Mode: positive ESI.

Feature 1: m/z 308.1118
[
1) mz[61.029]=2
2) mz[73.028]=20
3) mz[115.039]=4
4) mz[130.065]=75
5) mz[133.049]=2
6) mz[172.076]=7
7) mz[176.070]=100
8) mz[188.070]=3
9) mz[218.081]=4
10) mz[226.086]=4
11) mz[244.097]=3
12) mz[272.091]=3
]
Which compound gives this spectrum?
C15H18NO6+; most likely C15H17NO6 as [M+H]+. No structure assigned. Class: Nucleoside and nucleotide analogues. Elutes at 3.4 min.
Assigned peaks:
  m/z 226.086 C14H12NO2+ loss of CH6O4
  m/z 218.081 C12H12NO3+ loss of C3H6O3
  m/z 176.070 C10H10NO2+
  m/z 172.076 C11H10NO+
  m/z 130.065 C9H8N+
  m/z 115.039 C5H7O3+
  m/z 73.028 C3H5O2+

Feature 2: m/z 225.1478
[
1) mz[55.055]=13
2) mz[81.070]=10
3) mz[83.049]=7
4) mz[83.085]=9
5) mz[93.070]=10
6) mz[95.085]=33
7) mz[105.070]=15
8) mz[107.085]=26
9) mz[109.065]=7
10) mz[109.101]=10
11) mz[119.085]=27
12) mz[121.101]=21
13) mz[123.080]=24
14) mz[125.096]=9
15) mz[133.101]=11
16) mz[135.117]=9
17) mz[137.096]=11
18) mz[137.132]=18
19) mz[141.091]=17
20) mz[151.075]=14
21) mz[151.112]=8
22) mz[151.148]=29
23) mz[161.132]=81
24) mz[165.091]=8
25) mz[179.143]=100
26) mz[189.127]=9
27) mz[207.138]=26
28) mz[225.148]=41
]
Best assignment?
Ion formula C13H21O3+; adduct and structure open. Elutes at 3.4 min.
Assigned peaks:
  m/z 225.148 C13H21O3+ precursor
  m/z 207.138 C13H19O2+ loss of H2O
  m/z 189.127 C13H17O+ loss of 2 H2O
  m/z 179.143 C12H19O+ loss of CH2O2
  m/z 165.091 C10H13O2+ loss of C3H8O
  m/z 161.132 C12H17+ loss of CH2O2 + H2O
  m/z 151.148 C11H19+ loss of C2H2O3
  m/z 151.112 C10H15O+ loss of C3H6O2
  m/z 151.075 C9H11O2+ loss of C4H10O
  m/z 141.091 C8H13O2+ loss of C5H8O
  m/z 137.132 C10H17+ loss of C3H4O3
  m/z 137.096 C9H13O+ loss of C4H8O2
  m/z 135.117 C10H15+ loss of C3H6O3
  m/z 133.101 C10H13+ loss of C3H8O3
  m/z 125.096 C8H13O+
  m/z 123.080 C8H11O+
  m/z 121.101 C9H13+
  m/z 119.085 C9H11+
  m/z 109.101 C8H13+
  m/z 109.065 C7H9O+
  m/z 107.085 C8H11+
  m/z 105.070 C8H9+
  m/z 95.085 C7H11+
  m/z 93.070 C7H9+
  m/z 83.085 C6H11+
  m/z 83.049 C5H7O+
  m/z 81.070 C6H9+
  m/z 55.055 C4H7+

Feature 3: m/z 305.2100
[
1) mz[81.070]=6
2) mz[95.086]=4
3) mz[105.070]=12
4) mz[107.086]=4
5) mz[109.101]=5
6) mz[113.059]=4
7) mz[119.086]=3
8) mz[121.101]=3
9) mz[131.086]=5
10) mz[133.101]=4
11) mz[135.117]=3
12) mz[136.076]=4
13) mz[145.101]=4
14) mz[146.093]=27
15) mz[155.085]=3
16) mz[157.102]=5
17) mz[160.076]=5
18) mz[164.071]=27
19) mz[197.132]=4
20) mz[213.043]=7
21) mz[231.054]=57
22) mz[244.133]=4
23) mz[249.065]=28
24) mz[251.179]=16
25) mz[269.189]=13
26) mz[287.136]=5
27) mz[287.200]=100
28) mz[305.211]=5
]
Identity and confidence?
Ion formula C19H29O3+; adduct and structure open. Elutes at 3.5 min.
Structure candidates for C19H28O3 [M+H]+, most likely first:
  7a hydroxy dhea, CC12CCC3C(C(O)C=C4CC(O)CCC43C)C1CCC2=O, p=0.26
  CC12CCC(O)C=C1CCC1C2C(=O)CC2(C)C(O)CCC12, p=0.08
  11-Ketoandrosterone, CC12CC(=O)C3C(CCC4CC(O)CCC43C)C1CCC2=O, p=0.07
  something else, p=0.59
Assigned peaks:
  m/z 305.211 C19H29O3+ precursor
  m/z 287.200 C19H27O2+ loss of H2O
  m/z 269.189 C19H25O+ loss of 2 H2O
  m/z 251.179 C19H23+ loss of 3 H2O
  m/z 157.102 C12H13+
  m/z 145.101 C11H13+
  m/z 131.086 C10H11+
  m/z 113.059 C6H9O2+
  m/z 109.101 C8H13+
  m/z 105.070 C8H9+
  m/z 81.070 C6H9+

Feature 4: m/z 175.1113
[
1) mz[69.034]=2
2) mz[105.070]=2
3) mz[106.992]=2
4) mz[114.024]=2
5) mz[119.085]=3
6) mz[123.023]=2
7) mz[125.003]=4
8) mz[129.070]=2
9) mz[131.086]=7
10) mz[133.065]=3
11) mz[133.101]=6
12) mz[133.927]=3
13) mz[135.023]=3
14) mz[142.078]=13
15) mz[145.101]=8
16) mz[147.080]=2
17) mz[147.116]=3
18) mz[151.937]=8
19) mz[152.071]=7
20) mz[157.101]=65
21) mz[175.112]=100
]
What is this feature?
Ion formula C12H15O+; adduct and structure open. Elutes at 3.5 min.
Assigned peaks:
  m/z 175.112 C12H15O+ precursor
  m/z 157.101 C12H13+ loss of H2O
  m/z 147.116 C11H15+ loss of CO
  m/z 145.101 C11H13+ loss of CH2O
  m/z 142.078 C11H10+•
  m/z 133.101 C10H13+ loss of C2H2O
  m/z 133.065 C9H9O+ loss of C3H6
  m/z 131.086 C10H11+ loss of C2H4O
  m/z 119.085 C9H11+ loss of C3H4O

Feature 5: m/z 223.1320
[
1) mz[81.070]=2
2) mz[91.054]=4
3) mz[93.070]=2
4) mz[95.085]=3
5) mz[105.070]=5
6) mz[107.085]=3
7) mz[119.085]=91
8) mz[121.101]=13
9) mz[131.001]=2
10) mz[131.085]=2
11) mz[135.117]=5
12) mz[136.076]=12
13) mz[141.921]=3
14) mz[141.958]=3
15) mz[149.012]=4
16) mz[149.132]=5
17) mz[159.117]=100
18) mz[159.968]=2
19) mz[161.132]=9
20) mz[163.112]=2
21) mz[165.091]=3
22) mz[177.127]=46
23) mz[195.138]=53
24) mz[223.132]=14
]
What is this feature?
Ion formula C13H19O3+; adduct and structure open. Elutes at 3.6 min.
Assigned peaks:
  m/z 223.132 C13H19O3+ precursor
  m/z 195.138 C12H19O2+ loss of CO
  m/z 177.127 C12H17O+ loss of CH2O2
  m/z 161.132 C12H17+ loss of CH2O3
  m/z 159.117 C12H15+ loss of CH2O2 + H2O
  m/z 149.132 C11H17+ loss of C2H2O3
  m/z 135.117 C10H15+ loss of C3H4O3
  m/z 121.101 C9H13+
  m/z 119.085 C9H11+
  m/z 105.070 C8H9+

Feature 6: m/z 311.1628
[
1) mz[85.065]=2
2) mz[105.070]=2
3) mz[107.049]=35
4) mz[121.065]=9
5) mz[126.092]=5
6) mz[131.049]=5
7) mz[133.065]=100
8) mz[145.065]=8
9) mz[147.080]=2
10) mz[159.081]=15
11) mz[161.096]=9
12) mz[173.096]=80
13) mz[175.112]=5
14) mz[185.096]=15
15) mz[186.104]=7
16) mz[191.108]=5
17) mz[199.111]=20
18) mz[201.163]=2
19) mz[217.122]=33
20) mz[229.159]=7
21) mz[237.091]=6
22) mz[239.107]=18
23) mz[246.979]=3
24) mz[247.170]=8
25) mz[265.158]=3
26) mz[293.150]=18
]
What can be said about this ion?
Ion formula C20H23O3+; adduct and structure open. Elutes at 3.6 min.
Assigned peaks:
  m/z 239.107 C16H15O2+ loss of C4H8O
  m/z 237.091 C16H13O2+ loss of C4H10O
  m/z 229.159 C16H21O+ loss of C4H2O2
  m/z 217.122 C14H17O2+ loss of C6H6O
  m/z 199.111 C14H15O+
  m/z 191.108 C12H15O2+
  m/z 185.096 C13H13O+
  m/z 175.112 C12H15O+
  m/z 173.096 C12H13O+
  m/z 161.096 C11H13O+
  m/z 159.081 C11H11O+
  m/z 145.065 C10H9O+
  m/z 133.065 C9H9O+
  m/z 131.049 C9H7O+
  m/z 121.065 C8H9O+
  m/z 107.049 C7H7O+

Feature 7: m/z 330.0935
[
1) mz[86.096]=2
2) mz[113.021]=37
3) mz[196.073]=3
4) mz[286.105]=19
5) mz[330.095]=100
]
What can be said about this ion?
C15H17NNaO6+; most likely C15H17NO6 as [M+Na]+. No structure assigned. Another ion of the same compound would help confirm this. Elutes at 3.4 min.
Assigned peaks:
  m/z 330.095 C15H17NNaO6+ precursor
  m/z 286.105 C14H17NNaO4+ loss of CO2
  m/z 196.073 C11H11NNaO+
  m/z 113.021 C3H6NaO3+
  m/z 86.096 C5H12N+

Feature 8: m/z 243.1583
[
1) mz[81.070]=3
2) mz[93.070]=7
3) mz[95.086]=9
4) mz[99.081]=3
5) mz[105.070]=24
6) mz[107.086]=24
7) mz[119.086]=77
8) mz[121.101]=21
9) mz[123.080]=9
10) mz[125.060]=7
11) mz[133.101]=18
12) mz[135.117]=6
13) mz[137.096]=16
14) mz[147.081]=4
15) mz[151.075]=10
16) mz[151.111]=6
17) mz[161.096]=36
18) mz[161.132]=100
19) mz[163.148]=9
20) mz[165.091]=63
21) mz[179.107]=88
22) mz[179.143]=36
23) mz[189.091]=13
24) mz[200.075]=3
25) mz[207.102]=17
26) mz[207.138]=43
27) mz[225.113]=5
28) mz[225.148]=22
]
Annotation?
C13H23O4+; most likely C13H22O4 as [M+H]+. No structure assigned. Elutes at 3.4 min.
Assigned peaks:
  m/z 225.148 C13H21O3+ loss of H2O
  m/z 207.138 C13H19O2+ loss of 2 H2O
  m/z 179.143 C12H19O+ loss of CH2O2 + H2O
  m/z 179.107 C11H15O2+ loss of C2H8O2
  m/z 165.091 C10H13O2+ loss of C3H10O2
  m/z 163.148 C12H19+ loss of CH4O4
  m/z 161.132 C12H17+ loss of CH6O4
  m/z 161.096 C11H13O+ loss of C2H10O3
  m/z 151.111 C10H15O+ loss of C3H8O3
  m/z 137.096 C9H13O+
  m/z 135.117 C10H15+
  m/z 133.101 C10H13+
  m/z 125.060 C7H9O2+
  m/z 123.080 C8H11O+
  m/z 121.101 C9H13+
  m/z 119.086 C9H11+
  m/z 107.086 C8H11+
  m/z 105.070 C8H9+
  m/z 95.086 C7H11+
  m/z 93.070 C7H9+

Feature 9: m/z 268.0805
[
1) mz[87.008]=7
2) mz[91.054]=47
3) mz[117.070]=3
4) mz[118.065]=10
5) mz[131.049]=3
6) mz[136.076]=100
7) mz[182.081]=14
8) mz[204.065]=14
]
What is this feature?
C12H14NO6+; most likely C12H13NO6 as [M+H]+. No structure assigned. Elutes at 3.6 min.
Structure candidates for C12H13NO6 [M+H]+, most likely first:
  O=C(O)CC(=O)N(O)C(Cc1ccccc1)C(=O)O (in silico), p=0.14
  something else, p=0.86
Assigned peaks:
  m/z 204.065 C11H10NO3+ loss of CH2O2 + H2O
  m/z 182.081 C9H12NO3+ loss of C3H2O3
  m/z 136.076 C8H10NO+
  m/z 118.065 C8H8N+
  m/z 91.054 C7H7+
  m/z 87.008 C3H3O3+

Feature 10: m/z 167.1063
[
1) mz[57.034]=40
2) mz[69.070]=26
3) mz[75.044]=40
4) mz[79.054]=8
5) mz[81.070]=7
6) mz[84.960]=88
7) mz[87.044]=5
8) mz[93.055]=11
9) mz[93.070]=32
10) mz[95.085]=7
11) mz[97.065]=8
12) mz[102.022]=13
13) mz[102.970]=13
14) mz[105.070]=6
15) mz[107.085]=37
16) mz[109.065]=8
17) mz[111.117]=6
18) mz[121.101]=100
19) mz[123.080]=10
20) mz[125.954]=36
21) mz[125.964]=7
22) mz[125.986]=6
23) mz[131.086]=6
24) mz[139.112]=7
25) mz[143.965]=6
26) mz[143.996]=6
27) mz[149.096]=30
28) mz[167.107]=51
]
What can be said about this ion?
Ion formula C10H15O2+; adduct and structure open. Elutes at 3.3 min.
Structure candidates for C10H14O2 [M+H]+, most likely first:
  3,6-dimethyl-3a,4,7,7a-tetrahydro-3H-1-benzofuran-2-one, CC1=CCC2C(C1)OC(=O)C2C, p=0.20
  Nepetalactone, CC1=COC(=O)C2C(C)CCC12, p=0.04
  CC1=CCC2C(C)C(=O)OCC12, p=0.03
  something else, p=0.73
Assigned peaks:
  m/z 167.107 C10H15O2+ precursor
  m/z 149.096 C10H13O+ loss of H2O
  m/z 139.112 C9H15O+ loss of CO
  m/z 131.086 C10H11+ loss of 2 H2O
  m/z 123.080 C8H11O+ loss of C2H4O
  m/z 121.101 C9H13+ loss of CH2O2
  m/z 111.117 C8H15+ loss of C2O2
  m/z 109.065 C7H9O+ loss of C3H6O
  m/z 107.085 C8H11+ loss of C2H4O2
  m/z 105.070 C8H9+ loss of C2H6O2
  m/z 97.065 C6H9O+ loss of C4H6O
  m/z 95.085 C7H11+ loss of C3H4O2
  m/z 93.070 C7H9+ loss of C3H6O2
  m/z 87.044 C4H7O2+ loss of C6H8
  m/z 81.070 C6H9+ loss of C4H6O2
  m/z 79.054 C6H7+ loss of C4H8O2
  m/z 75.044 C3H7O2+ loss of C7H8
  m/z 69.070 C5H9+ loss of C5H6O2
  m/z 57.034 C3H5O+

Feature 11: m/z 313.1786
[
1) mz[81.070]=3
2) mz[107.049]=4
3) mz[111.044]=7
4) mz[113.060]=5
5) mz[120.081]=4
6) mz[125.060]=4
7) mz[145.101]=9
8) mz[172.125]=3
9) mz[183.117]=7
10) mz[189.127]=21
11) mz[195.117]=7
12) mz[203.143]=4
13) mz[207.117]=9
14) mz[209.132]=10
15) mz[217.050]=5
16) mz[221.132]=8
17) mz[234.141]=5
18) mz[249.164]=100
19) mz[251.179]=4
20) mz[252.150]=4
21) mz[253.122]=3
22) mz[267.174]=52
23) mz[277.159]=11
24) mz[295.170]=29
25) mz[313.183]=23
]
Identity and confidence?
Level 3: related to the [M+H-H2O]+ ion of 9-hydroxy-7-(2-hydroxypropan-2-yl)-1,4a-dimethyl-2,3,4,9,10,10a-hexahydrophenanthrene-1-carboxylic acid, CC(C)(O)c1ccc2c(c1)C(O)CC1C(C)(C(=O)O)CCCC21C, with -H2 (-2.0157 Da). 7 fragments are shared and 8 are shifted. That gives C20H25O3+. Treat the relationship as a lead only. Elutes at 3.5 min.
Assigned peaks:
  m/z 313.183 C20H25O3+ precursor
  m/z 295.170 C20H23O2+ loss of H2O
  m/z 277.159 C20H21O+ loss of 2 H2O
  m/z 267.174 C19H23O+ loss of CH2O2
  m/z 251.179 C19H23+ loss of CH2O3
  m/z 249.164 C19H21+ loss of CH2O2 + H2O
  m/z 209.132 C16H17+
  m/z 207.117 C16H15+
  m/z 195.117 C15H15+
  m/z 189.127 C13H17O+
  m/z 183.117 C14H15+
  m/z 145.101 C11H13+

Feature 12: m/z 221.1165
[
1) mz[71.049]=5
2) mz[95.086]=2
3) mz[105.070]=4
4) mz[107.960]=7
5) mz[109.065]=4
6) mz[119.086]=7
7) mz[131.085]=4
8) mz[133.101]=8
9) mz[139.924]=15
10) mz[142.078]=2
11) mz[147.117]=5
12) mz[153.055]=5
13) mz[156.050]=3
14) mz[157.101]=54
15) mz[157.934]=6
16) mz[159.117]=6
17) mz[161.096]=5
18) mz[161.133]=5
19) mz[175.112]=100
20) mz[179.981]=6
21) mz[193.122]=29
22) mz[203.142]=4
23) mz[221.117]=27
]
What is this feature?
C13H17O3+; most likely C13H16O3 as [M+H]+. No structure assigned. Elutes at 3.5 min.
Structure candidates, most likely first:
  CC12CCC(=O)C(CCC(=O)O)C1CCC2=O as [M+H-H2O]+, p=0.09
  CC12CCC3CC34C(=O)CCC(OC1=O)C24 as [M+H]+, p=0.04
  CC12CCCC3(C)C(=O)OC(C=CC1=O)C23 as [M+H]+, p=0.04
  something else, p=0.83
Assigned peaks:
  m/z 221.117 C13H17O3+ precursor
  m/z 193.122 C12H17O2+ loss of CO
  m/z 175.112 C12H15O+ loss of CH2O2
  m/z 161.096 C11H13O+ loss of C2H4O2
  m/z 159.117 C12H15+ loss of CH2O3
  m/z 157.101 C12H13+ loss of CH2O2 + H2O
  m/z 153.055 C8H9O3+ loss of C5H8
  m/z 147.117 C11H15+ loss of C2H2O3
  m/z 133.101 C10H13+ loss of C3H4O3
  m/z 119.086 C9H11+
  m/z 109.065 C7H9O+
  m/z 71.049 C4H7O+

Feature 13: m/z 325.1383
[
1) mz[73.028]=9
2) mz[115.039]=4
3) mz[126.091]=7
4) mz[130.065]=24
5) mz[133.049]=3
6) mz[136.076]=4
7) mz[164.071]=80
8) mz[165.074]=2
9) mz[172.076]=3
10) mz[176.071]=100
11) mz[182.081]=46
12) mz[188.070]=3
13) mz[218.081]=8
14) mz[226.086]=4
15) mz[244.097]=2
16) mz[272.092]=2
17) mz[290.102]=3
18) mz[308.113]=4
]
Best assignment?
C15H21N2O6+; most likely C15H17NO6 as [M+NH4]+. No structure assigned. Elutes at 3.4 min.
Structure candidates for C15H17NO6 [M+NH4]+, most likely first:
  O=C(O)Cc1cn(C2OCC(O)C(O)C2O)c2ccccc12 (in silico), p=0.17
  something else, p=0.83
Assigned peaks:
  m/z 218.081 C12H12NO3+
  m/z 182.081 C9H12NO3+
  m/z 176.071 C10H10NO2+
  m/z 164.071 C9H10NO2+
  m/z 130.065 C9H8N+
  m/z 126.091 C7H12NO+
  m/z 73.028 C3H5O2+

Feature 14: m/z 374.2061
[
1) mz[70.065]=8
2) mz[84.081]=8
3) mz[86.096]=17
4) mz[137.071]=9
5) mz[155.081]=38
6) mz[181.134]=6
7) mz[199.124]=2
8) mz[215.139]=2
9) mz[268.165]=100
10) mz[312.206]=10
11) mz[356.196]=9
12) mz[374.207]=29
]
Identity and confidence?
Ion C20H28N3O4+; neutral C20H27N3O4, RDBE 9; structure open. Elutes at 3.3 min.
Assigned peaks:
  m/z 374.207 C20H28N3O4+ precursor
  m/z 356.196 C20H26N3O3+ loss of H2O
  m/z 312.206 C19H26N3O+ loss of CH2O3
  m/z 268.165 C13H22N3O3+
  m/z 181.134 C10H17N2O+
  m/z 155.081 C7H11N2O2+
  m/z 137.071 C7H9N2O+
  m/z 86.096 C5H12N+
  m/z 84.081 C5H10N+
  m/z 70.065 C4H8N+

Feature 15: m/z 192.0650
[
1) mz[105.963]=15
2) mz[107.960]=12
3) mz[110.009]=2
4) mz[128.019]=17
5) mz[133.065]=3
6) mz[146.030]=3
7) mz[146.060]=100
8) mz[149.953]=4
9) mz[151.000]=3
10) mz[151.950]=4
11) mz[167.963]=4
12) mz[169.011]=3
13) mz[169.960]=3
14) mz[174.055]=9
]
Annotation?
C10H10NO3+; most likely C10H9NO3 as [M+H]+. No structure assigned. Class: Indoles and derivatives. Elutes at 3.4 min.
Structure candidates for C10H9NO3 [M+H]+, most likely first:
  5-hydroxyindole-3-acetic acid, O=C(O)Cc1c[nH]c2ccc(O)cc12, p=0.21
  (2-oxo-2,3-dihydro-1H-indol-3-yl)acetic acid, O=C(O)CC1C(O)=Nc2ccccc21, p=0.09
  something else, p=0.70
Assigned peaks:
  m/z 174.055 C10H8NO2+ loss of H2O
  m/z 146.060 C9H8NO+ loss of CH2O2

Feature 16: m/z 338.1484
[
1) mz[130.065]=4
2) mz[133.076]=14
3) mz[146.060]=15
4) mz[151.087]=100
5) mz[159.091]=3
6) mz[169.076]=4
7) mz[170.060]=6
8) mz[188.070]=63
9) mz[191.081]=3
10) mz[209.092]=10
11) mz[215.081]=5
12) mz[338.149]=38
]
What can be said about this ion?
C19H20N3O3+; most likely C19H19N3O3 as [M+H]+. No structure assigned. Elutes at 3.6 min.
Assigned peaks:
  m/z 338.149 C19H20N3O3+ precursor
  m/z 215.081 C12H11N2O2+
  m/z 209.092 C10H13N2O3+
  m/z 188.070 C11H10NO2+
  m/z 170.060 C11H8NO+
  m/z 151.087 C8H11N2O+
  m/z 146.060 C9H8NO+
  m/z 133.076 C8H9N2+
  m/z 130.065 C9H8N+

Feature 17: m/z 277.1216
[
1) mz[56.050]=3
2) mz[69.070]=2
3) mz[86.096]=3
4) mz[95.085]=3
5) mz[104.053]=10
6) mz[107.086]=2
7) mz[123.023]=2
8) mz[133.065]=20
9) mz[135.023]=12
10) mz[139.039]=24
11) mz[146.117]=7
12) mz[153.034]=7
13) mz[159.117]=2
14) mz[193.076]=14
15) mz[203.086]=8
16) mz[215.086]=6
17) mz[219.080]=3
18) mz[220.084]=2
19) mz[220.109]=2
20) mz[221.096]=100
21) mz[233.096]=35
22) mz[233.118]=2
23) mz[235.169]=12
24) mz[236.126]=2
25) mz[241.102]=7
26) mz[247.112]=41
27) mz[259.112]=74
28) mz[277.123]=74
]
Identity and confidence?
Best ion formula, uncertain: C19H17O2+. Elutes at 3.6 min.
Assigned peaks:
  m/z 277.123 C19H17O2+ precursor
  m/z 259.112 C19H15O+ loss of H2O
  m/z 247.112 C18H15O+ loss of CH2O
  m/z 241.102 C19H13+ loss of 2 H2O
  m/z 233.096 C17H13O+ loss of C2H4O
  m/z 221.096 C16H13O+ loss of C3H4O
  m/z 215.086 C17H11+ loss of C2H6O2
  m/z 133.065 C9H9O+

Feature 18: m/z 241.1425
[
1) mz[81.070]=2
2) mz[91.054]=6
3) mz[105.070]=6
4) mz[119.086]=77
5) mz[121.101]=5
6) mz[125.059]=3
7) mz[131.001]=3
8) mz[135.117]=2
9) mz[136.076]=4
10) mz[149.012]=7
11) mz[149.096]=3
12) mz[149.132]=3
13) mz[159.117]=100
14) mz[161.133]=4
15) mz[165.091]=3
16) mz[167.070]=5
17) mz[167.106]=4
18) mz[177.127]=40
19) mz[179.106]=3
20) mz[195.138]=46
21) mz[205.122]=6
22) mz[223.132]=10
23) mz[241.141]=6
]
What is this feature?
C13H21O4+; most likely C13H20O4 as [M+H]+. No structure assigned. Elutes at 3.6 min.
Assigned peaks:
  m/z 241.141 C13H21O4+ precursor
  m/z 223.132 C13H19O3+ loss of H2O
  m/z 205.122 C13H17O2+ loss of 2 H2O
  m/z 195.138 C12H19O2+ loss of CH2O2
  m/z 177.127 C12H17O+ loss of CH2O2 + H2O
  m/z 167.106 C10H15O2+ loss of C3H6O2
  m/z 167.070 C9H11O3+ loss of C4H10O
  m/z 159.117 C12H15+ loss of CH6O4
  m/z 121.101 C9H13+
  m/z 119.086 C9H11+
  m/z 105.070 C8H9+
  m/z 91.054 C7H7+

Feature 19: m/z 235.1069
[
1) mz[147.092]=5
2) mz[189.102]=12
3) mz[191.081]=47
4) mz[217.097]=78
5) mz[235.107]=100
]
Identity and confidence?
Ion formula C12H15N2O3+; adduct and structure open. Elutes at 3.5 min.
Assigned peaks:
  m/z 235.107 C12H15N2O3+ precursor
  m/z 217.097 C12H13N2O2+ loss of H2O
  m/z 191.081 C10H11N2O2+ loss of C2H4O
  m/z 189.102 C11H13N2O+ loss of CH2O2
  m/z 147.092 C9H11N2+ loss of C3H4O3

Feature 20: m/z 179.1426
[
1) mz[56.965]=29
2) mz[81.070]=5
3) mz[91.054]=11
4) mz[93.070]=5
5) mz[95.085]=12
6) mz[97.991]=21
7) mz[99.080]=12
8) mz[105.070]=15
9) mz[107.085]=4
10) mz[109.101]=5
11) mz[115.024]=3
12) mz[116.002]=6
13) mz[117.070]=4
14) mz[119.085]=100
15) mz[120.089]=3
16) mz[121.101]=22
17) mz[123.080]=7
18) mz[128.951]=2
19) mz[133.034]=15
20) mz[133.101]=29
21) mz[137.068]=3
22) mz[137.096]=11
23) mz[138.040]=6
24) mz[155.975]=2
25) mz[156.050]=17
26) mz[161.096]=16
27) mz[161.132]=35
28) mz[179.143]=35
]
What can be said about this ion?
Ion formula C12H19O+; adduct and structure open. Elutes at 3.4 min.
Assigned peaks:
  m/z 179.143 C12H19O+ precursor
  m/z 161.132 C12H17+ loss of H2O
  m/z 137.096 C9H13O+ loss of C3H6
  m/z 133.101 C10H13+ loss of C2H6O
  m/z 123.080 C8H11O+ loss of C4H8
  m/z 121.101 C9H13+ loss of C3H6O
  m/z 119.085 C9H11+ loss of C3H8O
  m/z 117.070 C9H9+ loss of C3H10O
  m/z 109.101 C8H13+ loss of C4H6O
  m/z 107.085 C8H11+ loss of C4H8O
  m/z 105.070 C8H9+ loss of C4H10O
  m/z 99.080 C6H11O+ loss of C6H8
  m/z 95.085 C7H11+ loss of C5H8O
  m/z 93.070 C7H9+ loss of C5H10O
  m/z 91.054 C7H7+ loss of C5H12O
  m/z 81.070 C6H9+ loss of C6H10O

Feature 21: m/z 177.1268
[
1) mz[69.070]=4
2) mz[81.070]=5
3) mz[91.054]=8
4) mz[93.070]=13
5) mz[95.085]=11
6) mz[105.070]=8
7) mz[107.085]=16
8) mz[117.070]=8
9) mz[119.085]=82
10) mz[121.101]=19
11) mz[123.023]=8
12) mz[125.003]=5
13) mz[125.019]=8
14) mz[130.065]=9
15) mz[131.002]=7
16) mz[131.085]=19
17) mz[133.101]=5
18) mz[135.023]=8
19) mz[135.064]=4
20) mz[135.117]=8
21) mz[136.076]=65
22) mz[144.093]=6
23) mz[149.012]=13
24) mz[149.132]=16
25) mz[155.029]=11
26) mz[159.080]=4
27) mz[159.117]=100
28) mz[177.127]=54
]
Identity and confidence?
Ion formula C12H17O+; adduct and structure open. May be an in-source fragment of scan 18. Elutes at 3.6 min.
Assigned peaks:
  m/z 177.127 C12H17O+ precursor
  m/z 159.117 C12H15+ loss of H2O
  m/z 149.132 C11H17+ loss of CO
  m/z 135.117 C10H15+ loss of C2H2O
  m/z 133.101 C10H13+ loss of C2H4O
  m/z 131.085 C10H11+ loss of C2H6O
  m/z 121.101 C9H13+ loss of C3H4O
  m/z 119.085 C9H11+ loss of C3H6O
  m/z 117.070 C9H9+ loss of C3H8O
  m/z 107.085 C8H11+ loss of C4H6O
  m/z 105.070 C8H9+ loss of C4H8O
  m/z 95.085 C7H11+ loss of C5H6O
  m/z 93.070 C7H9+ loss of C5H8O
  m/z 91.054 C7H7+ loss of C5H10O
  m/z 81.070 C6H9+ loss of C6H8O

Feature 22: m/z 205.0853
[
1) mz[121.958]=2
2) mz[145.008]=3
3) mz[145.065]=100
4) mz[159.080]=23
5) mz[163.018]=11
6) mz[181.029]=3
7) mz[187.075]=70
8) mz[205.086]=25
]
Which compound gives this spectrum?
Ion formula C12H13O3+; adduct and structure open. Elutes at 3.7 min.
Assigned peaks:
  m/z 205.086 C12H13O3+ precursor
  m/z 187.075 C12H11O2+ loss of H2O
  m/z 159.080 C11H11O+ loss of CH2O2
  m/z 145.065 C10H9O+ loss of C2H4O2

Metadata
Organism or sample type: Mandrillus sphinx
Instrument: Q Exactive
Extract: 50% methanol
Method: LC-MS/MS, Q Exactive, DDA
Material: feces
Title: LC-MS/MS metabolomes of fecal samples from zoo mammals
Tags: Feces
